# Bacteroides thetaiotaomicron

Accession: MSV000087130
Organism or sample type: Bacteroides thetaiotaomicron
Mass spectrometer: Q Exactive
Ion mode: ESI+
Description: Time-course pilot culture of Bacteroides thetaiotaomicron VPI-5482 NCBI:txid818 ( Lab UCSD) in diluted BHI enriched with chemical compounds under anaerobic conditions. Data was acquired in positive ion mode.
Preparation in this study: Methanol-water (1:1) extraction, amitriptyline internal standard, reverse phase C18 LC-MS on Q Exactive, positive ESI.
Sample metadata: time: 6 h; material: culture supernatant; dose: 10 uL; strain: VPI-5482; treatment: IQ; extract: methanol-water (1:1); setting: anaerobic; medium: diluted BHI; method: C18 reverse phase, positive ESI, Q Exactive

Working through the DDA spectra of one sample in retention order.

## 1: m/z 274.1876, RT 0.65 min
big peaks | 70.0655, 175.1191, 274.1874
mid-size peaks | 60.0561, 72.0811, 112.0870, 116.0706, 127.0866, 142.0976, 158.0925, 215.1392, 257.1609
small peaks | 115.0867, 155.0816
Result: Likely formula C11H23N5O3 ([M+H]+, ion C11H24N5O3+). Likely class: Carboxylic acids and derivatives. Confidence 0.95.
Structure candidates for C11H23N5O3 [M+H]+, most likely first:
- Arg-Val, CC(C)C(NC(=O)C(N)CCCNC(=N)N)C(=O)O (6%)
- Valylarginine, CC(C)C(N)C(=O)NC(CCCNC(=N)N)C(=O)O (4%)
- none of these (90%)
Peak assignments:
- m/z 274.1874 C11H24N5O3+ precursor
- m/z 257.1609 C11H21N4O3+ (loss of NH3)
- m/z 215.1392 C10H19N2O3+ (loss of CH5N3)
- m/z 175.1191 C6H15N4O2+ (loss of C5H9NO)
- m/z 158.0925 C6H12N3O2+
- m/z 155.0816 C7H11N2O2+
- m/z 142.0976 C6H12N3O+
- m/z 127.0866 C6H11N2O+
- m/z 116.0706 C5H10NO2+
- m/z 115.0867 C5H11N2O+
- m/z 112.0870 C5H10N3+
- m/z 72.0811 C4H10N+
- m/z 70.0655 C4H8N+

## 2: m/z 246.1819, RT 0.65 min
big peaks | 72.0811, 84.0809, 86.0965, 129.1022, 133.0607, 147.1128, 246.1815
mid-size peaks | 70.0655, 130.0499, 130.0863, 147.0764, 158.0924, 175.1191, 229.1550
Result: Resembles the [M+H]+ spectrum of Lysyl-Isoleucine (CCC(C)C(NC(=O)C(N)CCCCN)C(=O)O, m/z 260.1969); the precursor differs by -CH2. That gives C11H23N3O3 ([M+H]+). Likely change: one CH2 fewer (demethylated form or lower homolog). The link is tentative.
Peak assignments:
- m/z 246.1815 C11H24N3O3+ precursor
- m/z 229.1550 C11H21N2O3+ (loss of NH3)
- m/z 147.1128 C6H15N2O2+ (loss of C5H9NO)
- m/z 147.0764 C5H11N2O3+ (loss of C6H13N)
- m/z 133.0607 C4H9N2O3+
- m/z 130.0863 C6H12NO2+
- m/z 130.0499 C5H8NO3+
- m/z 129.1022 C6H13N2O+
- m/z 86.0965 C5H12N+
- m/z 84.0809 C5H10N+
- m/z 72.0811 C4H10N+
- m/z 70.0655 C4H8N+

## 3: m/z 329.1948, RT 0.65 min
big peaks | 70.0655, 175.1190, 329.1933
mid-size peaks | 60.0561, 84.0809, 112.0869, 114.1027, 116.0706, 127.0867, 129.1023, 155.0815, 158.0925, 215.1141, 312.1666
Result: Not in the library, but it fragments like a known compound (CCC(C)C(N)C(=O)N1CCCC1C(=O)NC(CCCN=C(N)N)C(=O)O) offset by -56.0626 = -C4H8. Likely C13H24N6O4, observed as [M+H]+. The scaffold is a hypothesis.
Peak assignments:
- m/z 329.1933 C13H25N6O4+ precursor
- m/z 312.1666 C13H22N5O4+ (loss of NH3)
- m/z 175.1190 C6H15N4O2+
- m/z 158.0925 C6H12N3O2+
- m/z 155.0815 C7H11N2O2+
- m/z 127.0867 C6H11N2O+
- m/z 116.0706 C5H10NO2+
- m/z 114.1027 C5H12N3+
- m/z 112.0869 C5H10N3+
- m/z 84.0809 C5H10N+
- m/z 70.0655 C4H8N+
